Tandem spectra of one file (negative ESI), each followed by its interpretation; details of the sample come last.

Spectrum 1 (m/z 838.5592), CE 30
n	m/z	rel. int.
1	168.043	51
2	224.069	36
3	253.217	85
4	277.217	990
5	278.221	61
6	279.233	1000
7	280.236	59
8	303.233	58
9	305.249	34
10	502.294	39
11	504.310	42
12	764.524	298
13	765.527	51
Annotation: phosphatidylcholine; PC 18:2_18:3; C44H78NO8P; [M+CH3COO]-. Double-bond positions are not determined. Retention time: 497 s.

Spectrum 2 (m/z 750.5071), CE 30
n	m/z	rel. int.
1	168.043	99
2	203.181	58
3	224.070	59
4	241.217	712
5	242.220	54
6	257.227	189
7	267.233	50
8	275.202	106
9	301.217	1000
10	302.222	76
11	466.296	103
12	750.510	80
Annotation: Ion C42H73NO8P-, likely [M-H]- of C42H74NO8P; structure open. Retention time: 501 s.
Ranked candidates for C42H74NO8P [M-H]-: PE-NMe2(15:0/20:5(5Z,8Z,11Z,14Z,17Z)), CCC=CCC=CCC=CCC=CCC=CCCCC(=O)OC(COC(=O)CCCCCCCCCCCCCC)COP(=O)(O)OCCN(C)C (24%); PE-NMe2(20:5(5Z,8Z,11Z,14Z,17Z)/15:0), CCC=CCC=CCC=CCC=CCC=CCCCC(=O)OCC(COP(=O)(O)OCCN(C)C)OC(=O)CCCCCCCCCCCCCC (23%); other (53%)

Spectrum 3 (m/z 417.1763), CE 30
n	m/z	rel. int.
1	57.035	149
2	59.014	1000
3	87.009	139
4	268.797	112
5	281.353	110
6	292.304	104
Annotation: Composition C19H29O10-; not identified further. Retention time: 501 s.

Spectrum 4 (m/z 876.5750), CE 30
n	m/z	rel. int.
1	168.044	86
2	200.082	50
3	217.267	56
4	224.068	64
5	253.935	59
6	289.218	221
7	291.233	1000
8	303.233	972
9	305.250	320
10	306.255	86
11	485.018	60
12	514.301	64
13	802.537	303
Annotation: Level 3: PC 19:3_20:4 | C47H80NO8P | [M+CH3COO]-. Double-bond positions are not determined. Retention time: 504 s.

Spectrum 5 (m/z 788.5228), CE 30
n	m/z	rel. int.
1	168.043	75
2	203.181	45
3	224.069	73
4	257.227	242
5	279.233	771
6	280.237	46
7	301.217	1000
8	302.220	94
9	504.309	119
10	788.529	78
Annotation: Ion C45H75NO8P-, likely [M-H]- of C45H76NO8P; structure open. Class: Glycerophospholipids. Retention time: 505 s.
Ranked candidates for C45H76NO8P [M-H]-: CCC=CCC=CCC=CCC=CCC=CCCCC(=O)OC(COC(=O)CCCCCCCC=CCC=CCCCCC)COP(=O)(O)OCCN(C)C (43%); CCC=CCC=CCC=CCC=CCC=CCCCC(=O)OCC(COP(=O)(O)OCCN(C)C)OC(=O)CCCCCCCC=CCC=CCCCCC (27%); other (30%)

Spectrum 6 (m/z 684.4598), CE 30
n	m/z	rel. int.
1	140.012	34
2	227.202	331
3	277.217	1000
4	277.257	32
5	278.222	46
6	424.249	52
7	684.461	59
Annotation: [M-H]- of PE 14:0_18:3, C37H68NO8P (rule-based lipid annotation). Retention time: 507 s.

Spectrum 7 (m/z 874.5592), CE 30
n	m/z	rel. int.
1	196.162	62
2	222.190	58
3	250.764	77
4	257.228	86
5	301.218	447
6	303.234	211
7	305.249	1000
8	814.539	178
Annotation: PC 40:8, C48H80NO8P, [M+HCOO]-; phosphatidylcholine by its class-specific fragments. Sum composition; the individual chains are not resolved. Retention time: 507 s.

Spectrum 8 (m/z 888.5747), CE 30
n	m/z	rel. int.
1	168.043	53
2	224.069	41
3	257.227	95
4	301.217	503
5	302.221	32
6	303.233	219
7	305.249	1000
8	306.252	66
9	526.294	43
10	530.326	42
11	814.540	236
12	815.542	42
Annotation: phosphatidylcholine; PC 40:8; C48H80NO8P; [M+CH3COO]-. Sum composition; the individual chains are not resolved. Retention time: 508 s.

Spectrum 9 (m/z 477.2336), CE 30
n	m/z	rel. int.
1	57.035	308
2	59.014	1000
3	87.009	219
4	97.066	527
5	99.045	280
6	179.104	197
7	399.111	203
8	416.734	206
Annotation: Tentative composition C22H37O11-. Retention time: 508 s.

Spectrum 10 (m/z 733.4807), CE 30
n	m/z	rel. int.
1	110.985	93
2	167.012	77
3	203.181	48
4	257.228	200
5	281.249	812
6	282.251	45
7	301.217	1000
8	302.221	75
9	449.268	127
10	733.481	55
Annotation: Level 3: related to PE 38:6, with -CH3N (-29.0265 Da). Likely C42H71O8P, observed as [M-H]-. Retention time: 512 s.

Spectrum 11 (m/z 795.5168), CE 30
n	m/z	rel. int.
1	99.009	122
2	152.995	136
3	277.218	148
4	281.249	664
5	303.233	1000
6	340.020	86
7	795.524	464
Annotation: [M-H]- of PG 18:1_20:4, C44H77O10P (rule-based lipid annotation). Double-bond positions are not determined. Retention time: 515 s.

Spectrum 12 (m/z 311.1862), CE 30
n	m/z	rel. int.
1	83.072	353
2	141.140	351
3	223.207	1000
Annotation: Composition C17H27O5-; not identified further. Retention time: 516 s.

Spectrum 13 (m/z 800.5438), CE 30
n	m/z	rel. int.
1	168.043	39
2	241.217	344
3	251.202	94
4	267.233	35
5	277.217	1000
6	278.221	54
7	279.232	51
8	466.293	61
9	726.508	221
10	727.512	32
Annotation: Assigned ions: 726.508 C40H73NO8P-, 277.217 C18H29O2-, 241.217 C15H29O2-. phosphatidylcholine; PC 15:0_18:3; C41H76NO8P; [M+CH3COO]-. Chain lengths come from the fragments; sn-positions and double-bond positions are open. Retention time: 517 s.

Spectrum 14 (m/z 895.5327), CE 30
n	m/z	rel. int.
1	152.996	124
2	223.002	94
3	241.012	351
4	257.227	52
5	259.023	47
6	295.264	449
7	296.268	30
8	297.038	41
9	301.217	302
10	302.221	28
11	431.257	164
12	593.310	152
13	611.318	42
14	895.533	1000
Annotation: Peaks explained: 301.217 C20H29O2-, 295.264 C19H35O2-, 241.012 C6H10O8P-. Level 3: PI 19:1_20:5 | C48H81O13P | [M-H]-. Double-bond positions are not determined. Retention time: 517 s.

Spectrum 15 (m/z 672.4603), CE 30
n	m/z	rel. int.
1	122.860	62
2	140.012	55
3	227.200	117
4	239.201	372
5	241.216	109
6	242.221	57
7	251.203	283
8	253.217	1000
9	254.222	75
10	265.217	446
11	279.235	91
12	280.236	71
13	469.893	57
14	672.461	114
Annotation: Fragment formulas: 265.217 C17H29O2-, 253.217 C16H29O2-, 239.201 C15H27O2-, 140.012 C2H7NO4P-. Fragments are those of a phosphatidylethanolamine. Mass fits PE 15:1_16:1, C36H68NO8P, as [M-H]-. Retention time: 517 s.

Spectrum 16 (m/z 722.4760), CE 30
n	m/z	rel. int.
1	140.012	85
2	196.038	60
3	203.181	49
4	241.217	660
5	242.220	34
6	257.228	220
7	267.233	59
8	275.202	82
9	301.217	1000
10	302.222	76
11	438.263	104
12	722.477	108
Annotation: Head-group and chain ions give phosphatidylethanolamine: PE 15:0_20:5, C40H70NO8P, [M-H]-. Retention time: 519 s.

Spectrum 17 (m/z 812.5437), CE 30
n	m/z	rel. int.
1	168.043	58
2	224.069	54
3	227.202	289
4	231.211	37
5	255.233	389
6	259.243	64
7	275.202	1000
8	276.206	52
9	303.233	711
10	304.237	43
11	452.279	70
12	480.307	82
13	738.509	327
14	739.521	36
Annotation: Level 3: PC 34:4 | C42H76NO8P | [M+CH3COO]-. Only the total of carbons and double bonds is known. Retention time: 519 s.

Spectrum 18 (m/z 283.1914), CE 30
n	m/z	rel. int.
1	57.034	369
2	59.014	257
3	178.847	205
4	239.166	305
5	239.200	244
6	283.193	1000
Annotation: Composition C16H27O4-; not identified further. Retention time: 521 s.

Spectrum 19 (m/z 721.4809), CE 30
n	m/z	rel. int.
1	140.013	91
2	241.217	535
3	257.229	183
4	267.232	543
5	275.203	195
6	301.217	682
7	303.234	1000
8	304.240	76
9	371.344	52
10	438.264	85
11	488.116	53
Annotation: Ion C41H70O8P-, likely [M-H]- of C41H71O8P; structure open. Retention time: 522 s.
Ranked candidates for C41H71O8P [M-H]-: CCC=CCC=CCC=CCC=CCCCCCCC(=O)OC(COC(=O)CCCCCCCC=CCCCCCCC)COP(=O)(O)OC (46%); CCC=CCC=CCC=CCC=CCCCCC(=O)OC(COC(=O)CCCCCCCC=CCCCCCCCC)COP(=O)(O)OCC (3%); other (51%)

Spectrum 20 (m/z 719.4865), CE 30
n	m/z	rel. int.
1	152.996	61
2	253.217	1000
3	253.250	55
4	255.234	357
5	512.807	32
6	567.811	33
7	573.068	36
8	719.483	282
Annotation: Head-group and chain ions give phosphatidylglycerol (or its isomer BMP): PG 16:0_16:1, C38H73O10P, [M-H]-. Retention time: 527 s.

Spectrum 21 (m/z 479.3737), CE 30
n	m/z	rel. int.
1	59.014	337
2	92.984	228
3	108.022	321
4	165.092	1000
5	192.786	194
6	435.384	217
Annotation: Ion C29H51O5-, likely [M-H]- of C29H52O5; structure open. Retention time: 529 s.

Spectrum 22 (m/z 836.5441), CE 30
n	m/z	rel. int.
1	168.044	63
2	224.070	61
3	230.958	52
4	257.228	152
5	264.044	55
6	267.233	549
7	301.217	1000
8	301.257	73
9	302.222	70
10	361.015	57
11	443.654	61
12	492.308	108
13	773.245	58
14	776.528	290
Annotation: Fragments are those of a phosphatidylcholine. Mass fits PC 17:1_20:5, C45H78NO8P, as [M+HCOO]-. Retention time: 530 s.

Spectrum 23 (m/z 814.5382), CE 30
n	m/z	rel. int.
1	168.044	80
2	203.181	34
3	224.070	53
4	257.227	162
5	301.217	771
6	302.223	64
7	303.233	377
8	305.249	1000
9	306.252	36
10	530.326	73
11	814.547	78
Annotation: Ion C47H77NO8P-, likely [M-H]- of C47H78NO8P; structure open. Retention time: 531 s.
Ranked candidates for C47H78NO8P [M-H]-: CCC=CCC=CCC=CCC=CCC=CCCCC(=O)OC(COC(=O)CCCCCCC=CCC=CCC=CCCCCC)COP(=O)(O)OCCN(C)C (44%); other (56%)

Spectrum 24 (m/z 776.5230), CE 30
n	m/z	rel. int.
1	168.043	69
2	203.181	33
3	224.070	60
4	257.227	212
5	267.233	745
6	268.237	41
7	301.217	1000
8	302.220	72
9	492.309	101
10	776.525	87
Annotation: Peaks explained: 301.217 C20H29O2-, 267.233 C17H31O2-, 257.227 C19H29-. Ion C44H75NO8P-, likely [M-H]- of C44H76NO8P; structure open. Retention time: 531 s.
Ranked candidates for C44H76NO8P [M-H]-: CCC=CCC=CCC=CCC=CCC=CCCCC(=O)OC(COC(=O)CCCCCCCC=CCCCCCCC)COP(=O)(O)OCCN(C)C (in silico) (13%); CCC=CCC=CCC=CCC=CCC=CCCCC(=O)OCC(COP(=O)(O)OCCN(C)C)OC(=O)CCCCCCCC=CCCCCCCC (in silico) (3%); other (84%)

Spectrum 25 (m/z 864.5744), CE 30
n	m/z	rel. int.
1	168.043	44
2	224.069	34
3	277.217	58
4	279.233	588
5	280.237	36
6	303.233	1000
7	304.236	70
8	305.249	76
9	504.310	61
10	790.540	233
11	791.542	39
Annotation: [M+CH3COO]- of PC 18:2_20:4, C46H80NO8P (rule-based lipid annotation). Retention time: 532 s.

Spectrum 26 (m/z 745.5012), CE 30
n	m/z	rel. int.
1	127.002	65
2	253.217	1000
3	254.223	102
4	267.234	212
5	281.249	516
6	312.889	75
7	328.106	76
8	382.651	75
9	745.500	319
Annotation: Assigned ions: 281.249 C18H33O2-, 253.217 C16H29O2-. Ion C40H74O10P-, likely [M-H]- of C40H75O10P; structure open. Retention time: 535 s.

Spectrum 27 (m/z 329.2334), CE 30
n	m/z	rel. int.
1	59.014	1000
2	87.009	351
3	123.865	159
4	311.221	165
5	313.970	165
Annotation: Composition C18H33O5-; not identified further. Retention time: 536 s.

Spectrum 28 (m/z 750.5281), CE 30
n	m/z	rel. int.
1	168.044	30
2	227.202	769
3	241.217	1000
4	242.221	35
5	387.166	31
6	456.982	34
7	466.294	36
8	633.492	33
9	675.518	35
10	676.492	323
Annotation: Head-group and chain ions give phosphatidylcholine: PC 14:0_15:0, C37H74NO8P, [M+CH3COO]-. The spectrum gives chain length, not branching or attachment site. Retention time: 537 s.

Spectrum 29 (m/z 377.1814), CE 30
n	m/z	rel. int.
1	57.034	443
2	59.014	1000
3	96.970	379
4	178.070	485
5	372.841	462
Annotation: Composition C17H29O9-; not identified further. Retention time: 539 s.

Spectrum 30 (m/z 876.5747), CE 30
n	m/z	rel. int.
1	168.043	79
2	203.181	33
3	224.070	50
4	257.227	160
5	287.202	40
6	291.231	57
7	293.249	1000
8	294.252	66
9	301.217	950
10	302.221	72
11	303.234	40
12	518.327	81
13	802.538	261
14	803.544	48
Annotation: phosphatidylcholine; PC 19:2_20:5; C47H80NO8P; [M+CH3COO]-. Chain lengths come from the fragments; sn-positions and double-bond positions are open. Retention time: 540 s.

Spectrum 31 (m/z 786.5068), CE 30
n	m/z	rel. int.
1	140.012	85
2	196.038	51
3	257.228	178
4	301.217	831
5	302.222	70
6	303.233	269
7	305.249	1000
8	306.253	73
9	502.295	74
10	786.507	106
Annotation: Fragment formulas: 502.295 C25H45NO7P-, 305.249 C20H33O2-, 303.233 C20H31O2-, 301.217 C20H29O2-, 257.228 C19H29-, 140.012 C2H7NO4P-. [M-H]- of PE 20:3_20:5, C45H74NO8P (rule-based lipid annotation). Retention time: 540 s.

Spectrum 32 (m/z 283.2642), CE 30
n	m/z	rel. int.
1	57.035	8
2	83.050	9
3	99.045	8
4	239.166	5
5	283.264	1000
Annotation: Composition C18H35O2-; not identified further. Possibly formed in the source. Retention time: 541 s.

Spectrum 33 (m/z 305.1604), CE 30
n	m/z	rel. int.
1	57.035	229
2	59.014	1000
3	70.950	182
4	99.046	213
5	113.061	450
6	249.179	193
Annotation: Tentative composition C14H25O7-. Retention time: 542 s.

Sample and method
Organism: Caenorhabditis elegans
Acquired on: Thermo Orbitrap ID-X Tribrid
Material: whole worms (day 1 adults)
Medium: NGM plates with OP50, 51 mM NaCl
Method: negative mode lipidomics, C18
Time: day 1 adult
Genotype: wild type
Run details: sample source: C.Elegans tissue
Title: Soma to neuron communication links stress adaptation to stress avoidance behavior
